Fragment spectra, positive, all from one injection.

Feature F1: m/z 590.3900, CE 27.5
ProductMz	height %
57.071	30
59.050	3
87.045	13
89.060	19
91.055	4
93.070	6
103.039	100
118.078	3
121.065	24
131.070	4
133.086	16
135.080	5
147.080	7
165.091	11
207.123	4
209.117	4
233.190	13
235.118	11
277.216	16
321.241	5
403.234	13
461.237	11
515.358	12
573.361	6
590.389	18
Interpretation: Likely formula C30H52O10 ([M+NH4]+, ion C30H56NO10+). Confidence 0.94.
Structure candidates for C30H52O10 [M+NH4]+, most likely first: CC(C)(C)CC(C)(C)c1ccc(OCCOCCOCCOCCOCCOCCOCCOCC(=O)O)cc1 (in silico) (0.18); CCCCCCCCc1ccc(OCCOCCOCCOCCOCCOCCOCCOCC(=O)O)cc1 (0.07); other (0.75)
Peaks: 590.389 C30H56NO10+ precursor; 515.358 C28H51O8+; 277.216 C18H29O2+; 235.118 C10H19O6+; 233.190 C16H25O+; 209.117 C12H17O3+; 165.091 C10H13O2+; 147.080 C10H11O+; 135.080 C9H11O+; 133.086 C6H13O3+; 131.070 C6H11O3+; 121.065 C8H9O+; 103.039 C4H7O3+; 93.070 C7H9+; 91.055 C7H7+; 89.060 C4H9O2+; 87.045 C4H7O2+; 57.071 C4H9+

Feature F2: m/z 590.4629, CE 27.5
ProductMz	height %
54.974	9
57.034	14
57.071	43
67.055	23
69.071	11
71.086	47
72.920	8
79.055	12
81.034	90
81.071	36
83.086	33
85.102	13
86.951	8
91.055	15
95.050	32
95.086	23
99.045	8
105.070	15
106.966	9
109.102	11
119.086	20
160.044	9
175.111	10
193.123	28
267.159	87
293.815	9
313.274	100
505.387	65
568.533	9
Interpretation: Likely formula C32H60O8 ([M+NH4]+, ion C32H64NO8+). Confidence 0.92.
Peaks: 313.274 C19H37O3+; 267.159 C15H23O4+; 193.123 C12H17O2+; 175.111 C12H15O+; 119.086 C9H11+; 109.102 C8H13+; 105.070 C8H9+; 95.086 C7H11+; 95.050 C6H7O+; 91.055 C7H7+; 85.102 C6H13+; 83.086 C6H11+; 81.071 C6H9+; 81.034 C5H5O+; 79.055 C6H7+; 71.086 C5H11+; 69.071 C5H9+; 67.055 C5H7+; 57.071 C4H9+; 57.034 C3H5O+

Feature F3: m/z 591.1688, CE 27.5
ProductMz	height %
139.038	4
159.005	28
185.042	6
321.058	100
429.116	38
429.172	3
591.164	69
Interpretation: No annotation.

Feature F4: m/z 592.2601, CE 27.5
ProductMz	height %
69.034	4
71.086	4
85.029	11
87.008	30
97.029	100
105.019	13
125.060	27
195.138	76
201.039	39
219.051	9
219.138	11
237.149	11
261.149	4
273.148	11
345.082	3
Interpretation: Tentative composition C26H42NO14+. Confidence 0.63.
Peaks: 273.148 C17H21O3+; 237.149 C14H21O3+; 219.138 C14H19O2+; 219.051 C8H11O7+; 201.039 C8H9O6+; 195.138 C12H19O2+; 125.060 C7H9O2+; 105.019 C3H5O4+; 97.029 C5H5O2+; 87.008 C3H3O3+; 85.029 C4H5O2+

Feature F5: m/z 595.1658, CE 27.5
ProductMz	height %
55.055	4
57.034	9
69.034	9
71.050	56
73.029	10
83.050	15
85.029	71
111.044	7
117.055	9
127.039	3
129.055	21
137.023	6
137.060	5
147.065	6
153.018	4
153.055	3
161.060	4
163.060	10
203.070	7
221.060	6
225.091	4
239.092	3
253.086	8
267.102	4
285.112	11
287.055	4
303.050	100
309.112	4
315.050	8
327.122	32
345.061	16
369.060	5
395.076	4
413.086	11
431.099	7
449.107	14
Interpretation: Ion formula C27H31O15+; adduct and structure open. Likely class: Flavonoids. Confidence 1.00.
Peaks: 449.107 C21H21O11+; 413.086 C21H17O9+; 369.060 C19H13O8+; 345.061 C17H13O8+; 327.122 C19H19O5+; 315.050 C16H11O7+; 309.112 C19H17O4+; 303.050 C15H11O7+; 287.055 C15H11O6+; 285.112 C17H17O4+; 253.086 C16H13O3+; 221.060 C15H9O2+; 203.070 C12H11O3+; 163.060 C6H11O5+; 161.060 C10H9O2+; 153.018 C7H5O4+; 147.065 C6H11O4+; 137.060 C8H9O2+; 137.023 C7H5O3+; 129.055 C6H9O3+; 117.055 C5H9O3+; 111.044 C6H7O2+; 85.029 C4H5O2+; 83.050 C5H7O+; 73.029 C3H5O2+; 71.050 C4H7O+; 69.034 C4H5O+; 57.034 C3H5O+

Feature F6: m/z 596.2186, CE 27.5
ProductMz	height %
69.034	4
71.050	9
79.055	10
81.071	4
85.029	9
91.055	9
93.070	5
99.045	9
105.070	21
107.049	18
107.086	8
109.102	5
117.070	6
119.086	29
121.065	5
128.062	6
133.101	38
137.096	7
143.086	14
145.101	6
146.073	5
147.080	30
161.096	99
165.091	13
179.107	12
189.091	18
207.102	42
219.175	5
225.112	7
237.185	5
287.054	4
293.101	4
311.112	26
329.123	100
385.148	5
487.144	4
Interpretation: Level 4: C24H34O16 | [M+NH4]+.
Peaks: 385.148 C18H25O9+; 329.123 C15H21O8+; 311.112 C15H19O7+; 293.101 C15H17O6+; 237.185 C15H25O2+; 225.112 C12H17O4+; 219.175 C15H23O+; 207.102 C12H15O3+; 189.091 C12H13O2+; 179.107 C11H15O2+; 165.091 C10H13O2+; 161.096 C11H13O+; 147.080 C10H11O+; 145.101 C11H13+; 143.086 C11H11+; 137.096 C9H13O+; 133.101 C10H13+; 121.065 C8H9O+; 119.086 C9H11+; 117.070 C9H9+; 109.102 C8H13+; 107.086 C8H11+; 107.049 C7H7O+; 105.070 C8H9+; 99.045 C5H7O2+; 93.070 C7H9+; 91.055 C7H7+; 85.029 C4H5O2+; 79.055 C6H7+; 71.050 C4H7O+; 69.034 C4H5O+

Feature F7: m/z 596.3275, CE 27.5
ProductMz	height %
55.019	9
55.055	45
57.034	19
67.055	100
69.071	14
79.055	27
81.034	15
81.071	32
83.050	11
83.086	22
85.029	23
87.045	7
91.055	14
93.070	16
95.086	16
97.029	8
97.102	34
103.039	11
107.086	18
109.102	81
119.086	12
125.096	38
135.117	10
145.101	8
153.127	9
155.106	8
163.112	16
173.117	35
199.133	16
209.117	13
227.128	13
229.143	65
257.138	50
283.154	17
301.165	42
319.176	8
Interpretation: Likely formula C27H46O13 ([M+NH4]+, ion C27H50NO13+). Confidence 0.93.
Peaks: 319.176 C15H27O7+; 301.165 C15H25O6+; 283.154 C15H23O5+; 257.138 C13H21O5+; 229.143 C12H21O4+; 227.128 C12H19O4+; 209.117 C12H17O3+; 199.133 C11H19O3+; 173.117 C9H17O3+; 163.112 C11H15O+; 155.106 C9H15O2+; 153.127 C10H17O+; 145.101 C11H13+; 135.117 C10H15+; 125.096 C8H13O+; 119.086 C9H11+; 109.102 C8H13+; 107.086 C8H11+; 103.039 C4H7O3+; 97.102 C7H13+; 97.029 C5H5O2+; 95.086 C7H11+; 93.070 C7H9+; 91.055 C7H7+; 87.045 C4H7O2+; 85.029 C4H5O2+; 83.086 C6H11+; 83.050 C5H7O+; 81.071 C6H9+; 81.034 C5H5O+; 79.055 C6H7+; 69.071 C5H9+; 67.055 C5H7+; 57.034 C3H5O+; 55.055 C4H7+; 55.019 C3H3O+

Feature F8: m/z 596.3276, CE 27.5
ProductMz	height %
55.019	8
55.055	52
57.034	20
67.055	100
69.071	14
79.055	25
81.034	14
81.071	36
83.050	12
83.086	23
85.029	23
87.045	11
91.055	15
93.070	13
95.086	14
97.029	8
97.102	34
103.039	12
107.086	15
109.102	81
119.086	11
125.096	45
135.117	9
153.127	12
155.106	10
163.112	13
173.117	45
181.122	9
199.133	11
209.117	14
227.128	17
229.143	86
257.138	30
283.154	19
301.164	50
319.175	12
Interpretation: Likely formula C27H46O13 ([M+NH4]+, ion C27H50NO13+). Confidence 0.93.
Peaks: 319.175 C15H27O7+; 301.164 C15H25O6+; 283.154 C15H23O5+; 257.138 C13H21O5+; 229.143 C12H21O4+; 227.128 C12H19O4+; 209.117 C12H17O3+; 199.133 C11H19O3+; 181.122 C11H17O2+; 173.117 C9H17O3+; 163.112 C11H15O+; 155.106 C9H15O2+; 153.127 C10H17O+; 135.117 C10H15+; 125.096 C8H13O+; 119.086 C9H11+; 109.102 C8H13+; 107.086 C8H11+; 103.039 C4H7O3+; 97.102 C7H13+; 97.029 C5H5O2+; 95.086 C7H11+; 93.070 C7H9+; 91.055 C7H7+; 87.045 C4H7O2+; 85.029 C4H5O2+; 83.086 C6H11+; 83.050 C5H7O+; 81.071 C6H9+; 81.034 C5H5O+; 79.055 C6H7+; 69.071 C5H9+; 67.055 C5H7+; 57.034 C3H5O+; 55.055 C4H7+; 55.019 C3H3O+

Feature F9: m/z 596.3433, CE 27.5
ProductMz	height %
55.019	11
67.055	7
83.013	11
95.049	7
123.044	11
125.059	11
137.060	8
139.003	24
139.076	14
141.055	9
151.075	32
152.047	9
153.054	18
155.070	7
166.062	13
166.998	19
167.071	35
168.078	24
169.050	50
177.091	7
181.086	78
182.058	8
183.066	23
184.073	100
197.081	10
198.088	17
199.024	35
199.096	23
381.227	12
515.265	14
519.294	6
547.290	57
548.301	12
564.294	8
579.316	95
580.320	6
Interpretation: Formula C31H46O10 ([M+NH4]+), rings plus double bonds: 9. No structure assigned.
Peaks: 579.316 C31H47O10+; 547.290 C30H43O9+; 519.294 C29H43O8+; 515.265 C29H39O8+; 381.227 C21H33O6+; 199.096 C10H15O4+; 199.024 C8H7O6+; 198.088 C10H14O4+•; 197.081 C10H13O4+; 184.073 C9H12O4+•; 183.066 C9H11O4+; 181.086 C10H13O3+; 177.091 C11H13O2+; 169.050 C8H9O4+; 168.078 C9H12O3+•; 167.071 C9H11O3+; 166.062 C9H10O3+•; 155.070 C8H11O3+; 153.054 C8H9O3+; 151.075 C9H11O2+; 141.055 C7H9O3+; 139.076 C8H11O2+; 137.060 C8H9O2+; 125.059 C7H9O2+; 123.044 C7H7O2+; 95.049 C6H7O+; 83.013 C4H3O2+; 67.055 C5H7+; 55.019 C3H3O+

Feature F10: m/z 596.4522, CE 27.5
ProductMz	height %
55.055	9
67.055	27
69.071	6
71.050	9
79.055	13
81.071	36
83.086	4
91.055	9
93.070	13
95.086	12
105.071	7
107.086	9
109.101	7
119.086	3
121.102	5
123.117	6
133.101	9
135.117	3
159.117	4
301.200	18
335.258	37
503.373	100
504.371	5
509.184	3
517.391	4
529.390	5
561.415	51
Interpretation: Likely formula C34H58O7 ([M+NH4]+, ion C34H62NO7+). Confidence 0.90.
Peaks: 561.415 C34H57O6+; 529.390 C33H53O5+; 517.391 C32H53O5+; 503.373 C31H51O5+; 335.258 C21H35O3+; 301.200 C16H29O5+; 133.101 C10H13+; 123.117 C9H15+; 121.102 C9H13+; 109.101 C8H13+; 107.086 C8H11+; 105.071 C8H9+; 95.086 C7H11+; 93.070 C7H9+; 91.055 C7H7+; 81.071 C6H9+; 79.055 C6H7+; 71.050 C4H7O+; 69.071 C5H9+; 67.055 C5H7+; 55.055 C4H7+

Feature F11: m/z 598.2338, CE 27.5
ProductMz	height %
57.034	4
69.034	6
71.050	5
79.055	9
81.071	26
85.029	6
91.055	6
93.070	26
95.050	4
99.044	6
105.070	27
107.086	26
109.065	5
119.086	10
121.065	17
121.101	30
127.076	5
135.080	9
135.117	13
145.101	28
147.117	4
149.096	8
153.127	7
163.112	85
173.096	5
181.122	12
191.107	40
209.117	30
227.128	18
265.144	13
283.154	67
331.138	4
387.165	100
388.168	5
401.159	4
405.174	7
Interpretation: Likely formula C24H36O16 ([M+NH4]+, ion C24H40NO16+). Confidence 0.97.
Peaks: 387.165 C18H27O9+; 331.138 C15H23O8+; 283.154 C15H23O5+; 265.144 C15H21O4+; 227.128 C12H19O4+; 209.117 C12H17O3+; 191.107 C12H15O2+; 181.122 C11H17O2+; 173.096 C12H13O+; 163.112 C11H15O+; 153.127 C10H17O+; 149.096 C10H13O+; 145.101 C11H13+; 135.117 C10H15+; 135.080 C9H11O+; 127.076 C7H11O2+; 121.101 C9H13+; 121.065 C8H9O+; 119.086 C9H11+; 109.065 C7H9O+; 107.086 C8H11+; 105.070 C8H9+; 99.044 C5H7O2+; 93.070 C7H9+; 91.055 C7H7+; 85.029 C4H5O2+; 81.071 C6H9+; 79.055 C6H7+; 71.050 C4H7O+; 69.034 C4H5O+

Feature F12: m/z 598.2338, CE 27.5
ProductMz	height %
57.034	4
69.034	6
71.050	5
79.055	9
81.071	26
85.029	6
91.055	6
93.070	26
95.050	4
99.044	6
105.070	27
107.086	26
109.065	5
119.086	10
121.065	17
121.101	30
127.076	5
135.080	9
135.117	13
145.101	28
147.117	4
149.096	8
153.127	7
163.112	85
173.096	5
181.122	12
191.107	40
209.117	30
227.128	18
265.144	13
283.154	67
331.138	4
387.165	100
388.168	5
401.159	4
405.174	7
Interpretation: Likely formula C24H36O16 ([M+NH4]+, ion C24H40NO16+). Confidence 0.97.
Peaks: 387.165 C18H27O9+; 331.138 C15H23O8+; 283.154 C15H23O5+; 265.144 C15H21O4+; 227.128 C12H19O4+; 209.117 C12H17O3+; 191.107 C12H15O2+; 181.122 C11H17O2+; 173.096 C12H13O+; 163.112 C11H15O+; 153.127 C10H17O+; 149.096 C10H13O+; 145.101 C11H13+; 135.117 C10H15+; 135.080 C9H11O+; 127.076 C7H11O2+; 121.101 C9H13+; 121.065 C8H9O+; 119.086 C9H11+; 109.065 C7H9O+; 107.086 C8H11+; 105.070 C8H9+; 99.044 C5H7O2+; 93.070 C7H9+; 91.055 C7H7+; 85.029 C4H5O2+; 81.071 C6H9+; 79.055 C6H7+; 71.050 C4H7O+; 69.034 C4H5O+

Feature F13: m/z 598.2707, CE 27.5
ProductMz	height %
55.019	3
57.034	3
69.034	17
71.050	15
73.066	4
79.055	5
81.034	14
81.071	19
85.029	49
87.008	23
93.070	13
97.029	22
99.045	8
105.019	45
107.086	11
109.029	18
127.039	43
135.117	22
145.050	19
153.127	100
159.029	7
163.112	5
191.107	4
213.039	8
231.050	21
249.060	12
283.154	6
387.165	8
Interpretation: Likely formula C25H40O15 ([M+NH4]+, ion C25H44NO15+). Confidence 0.99.
Peaks: 387.165 C18H27O9+; 283.154 C15H23O5+; 249.060 C9H13O8+; 231.050 C9H11O7+; 213.039 C9H9O6+; 163.112 C11H15O+; 159.029 C6H7O5+; 153.127 C10H17O+; 145.050 C6H9O4+; 135.117 C10H15+; 127.039 C6H7O3+; 109.029 C6H5O2+; 107.086 C8H11+; 105.019 C3H5O4+; 99.045 C5H7O2+; 97.029 C5H5O2+; 93.070 C7H9+; 87.008 C3H3O3+; 85.029 C4H5O2+; 81.071 C6H9+; 81.034 C5H5O+; 79.055 C6H7+; 71.050 C4H7O+; 69.034 C4H5O+

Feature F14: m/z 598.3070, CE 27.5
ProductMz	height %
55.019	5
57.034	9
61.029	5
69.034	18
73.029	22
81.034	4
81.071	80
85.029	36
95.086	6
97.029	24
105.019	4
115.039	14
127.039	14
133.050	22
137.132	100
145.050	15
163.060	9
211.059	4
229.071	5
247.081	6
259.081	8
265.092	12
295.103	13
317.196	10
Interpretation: Likely formula C26H44O14 ([M+NH4]+, ion C26H48NO14+). Likely class: Prenol lipids. Confidence 0.97.
Peaks: 317.196 C16H29O6+; 295.103 C11H19O9+; 265.092 C10H17O8+; 259.081 C11H15O7+; 247.081 C10H15O7+; 229.071 C10H13O6+; 163.060 C6H11O5+; 145.050 C6H9O4+; 137.132 C10H17+; 133.050 C5H9O4+; 127.039 C6H7O3+; 115.039 C5H7O3+; 105.019 C3H5O4+; 97.029 C5H5O2+; 95.086 C7H11+; 85.029 C4H5O2+; 81.071 C6H9+; 73.029 C3H5O2+; 69.034 C4H5O+; 61.029 C2H5O2+; 57.034 C3H5O+; 55.019 C3H3O+

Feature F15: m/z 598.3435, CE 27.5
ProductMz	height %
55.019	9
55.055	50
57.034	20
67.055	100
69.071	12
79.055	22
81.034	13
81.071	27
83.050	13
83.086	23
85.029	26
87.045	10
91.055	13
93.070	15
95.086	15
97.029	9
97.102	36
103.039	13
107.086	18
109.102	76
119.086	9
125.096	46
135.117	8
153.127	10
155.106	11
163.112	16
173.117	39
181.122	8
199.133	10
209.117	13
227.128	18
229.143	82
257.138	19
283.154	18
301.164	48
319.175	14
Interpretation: Likely formula C27H48O13 ([M+NH4]+, ion C27H52NO13+). Confidence 0.97.
Peaks: 319.175 C15H27O7+; 301.164 C15H25O6+; 283.154 C15H23O5+; 257.138 C13H21O5+; 229.143 C12H21O4+; 227.128 C12H19O4+; 209.117 C12H17O3+; 199.133 C11H19O3+; 181.122 C11H17O2+; 173.117 C9H17O3+; 163.112 C11H15O+; 155.106 C9H15O2+; 153.127 C10H17O+; 135.117 C10H15+; 125.096 C8H13O+; 119.086 C9H11+; 109.102 C8H13+; 107.086 C8H11+; 103.039 C4H7O3+; 97.102 C7H13+; 97.029 C5H5O2+; 95.086 C7H11+; 93.070 C7H9+; 91.055 C7H7+; 87.045 C4H7O2+; 85.029 C4H5O2+; 83.086 C6H11+; 83.050 C5H7O+; 81.071 C6H9+; 81.034 C5H5O+; 79.055 C6H7+; 69.071 C5H9+; 67.055 C5H7+; 57.034 C3H5O+; 55.055 C4H7+; 55.019 C3H3O+

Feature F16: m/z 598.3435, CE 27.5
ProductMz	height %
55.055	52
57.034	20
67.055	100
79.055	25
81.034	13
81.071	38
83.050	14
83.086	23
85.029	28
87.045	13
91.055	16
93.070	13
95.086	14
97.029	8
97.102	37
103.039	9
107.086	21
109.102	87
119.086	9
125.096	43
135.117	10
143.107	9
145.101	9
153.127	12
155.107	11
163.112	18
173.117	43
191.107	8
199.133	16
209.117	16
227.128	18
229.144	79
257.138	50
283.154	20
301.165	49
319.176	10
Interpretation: Likely formula C27H48O13 ([M+NH4]+, ion C27H52NO13+). Confidence 0.97.
Peaks: 319.176 C15H27O7+; 301.165 C15H25O6+; 283.154 C15H23O5+; 257.138 C13H21O5+; 229.144 C12H21O4+; 227.128 C12H19O4+; 209.117 C12H17O3+; 199.133 C11H19O3+; 191.107 C12H15O2+; 173.117 C9H17O3+; 163.112 C11H15O+; 155.107 C9H15O2+; 153.127 C10H17O+; 145.101 C11H13+; 143.107 C8H15O2+; 135.117 C10H15+; 125.096 C8H13O+; 119.086 C9H11+; 109.102 C8H13+; 107.086 C8H11+; 103.039 C4H7O3+; 97.102 C7H13+; 97.029 C5H5O2+; 95.086 C7H11+; 93.070 C7H9+; 91.055 C7H7+; 87.045 C4H7O2+; 85.029 C4H5O2+; 83.086 C6H11+; 83.050 C5H7O+; 81.071 C6H9+; 81.034 C5H5O+; 79.055 C6H7+; 67.055 C5H7+; 57.034 C3H5O+; 55.055 C4H7+

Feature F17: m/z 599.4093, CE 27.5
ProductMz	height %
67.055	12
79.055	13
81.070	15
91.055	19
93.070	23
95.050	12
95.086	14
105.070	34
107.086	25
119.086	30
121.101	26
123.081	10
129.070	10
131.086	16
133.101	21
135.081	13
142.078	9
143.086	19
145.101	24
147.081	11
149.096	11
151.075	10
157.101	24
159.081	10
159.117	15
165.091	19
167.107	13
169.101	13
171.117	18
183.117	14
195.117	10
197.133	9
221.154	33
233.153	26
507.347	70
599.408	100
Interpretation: Ion formula C40H55O4+; adduct and structure open. Likely class: Prenol lipids. Confidence 0.96.
Peaks: 599.408 C40H55O4+ precursor; 507.347 C33H47O4+; 233.153 C15H21O2+; 221.154 C14H21O2+; 197.133 C15H17+; 195.117 C15H15+; 183.117 C14H15+; 171.117 C13H15+; 169.101 C13H13+; 167.107 C10H15O2+; 165.091 C10H13O2+; 159.117 C12H15+; 159.081 C11H11O+; 157.101 C12H13+; 151.075 C9H11O2+; 149.096 C10H13O+; 147.081 C10H11O+; 145.101 C11H13+; 143.086 C11H11+; 142.078 C11H10+•; 135.081 C9H11O+; 133.101 C10H13+; 131.086 C10H11+; 129.070 C10H9+; 123.081 C8H11O+; 121.101 C9H13+; 119.086 C9H11+; 107.086 C8H11+; 105.070 C8H9+; 95.086 C7H11+; 95.050 C6H7O+; 93.070 C7H9+; 91.055 C7H7+; 81.070 C6H9+; 79.055 C6H7+; 67.055 C5H7+

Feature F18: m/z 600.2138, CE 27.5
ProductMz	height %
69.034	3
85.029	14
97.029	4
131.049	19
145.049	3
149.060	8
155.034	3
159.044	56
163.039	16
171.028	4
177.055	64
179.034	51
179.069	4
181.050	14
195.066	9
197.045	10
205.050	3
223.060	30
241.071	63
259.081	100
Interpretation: Ion formula C23H38NO17+; adduct and structure open. Confidence 0.91.
Peaks: 259.081 C11H15O7+; 241.071 C11H13O6+; 223.060 C11H11O5+; 197.045 C9H9O5+; 195.066 C10H11O4+; 181.050 C9H9O4+; 179.034 C9H7O4+; 177.055 C10H9O3+; 171.028 C7H7O5+; 163.039 C9H7O3+; 159.044 C10H7O2+; 149.060 C9H9O2+; 131.049 C9H7O+; 85.029 C4H5O2+

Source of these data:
Organism listed for the study: Ardisia japonica
Instrument: Q Exactive
Dataset: Reference metabolome of Ardisia japonica, several tissues, redundant spectra removed
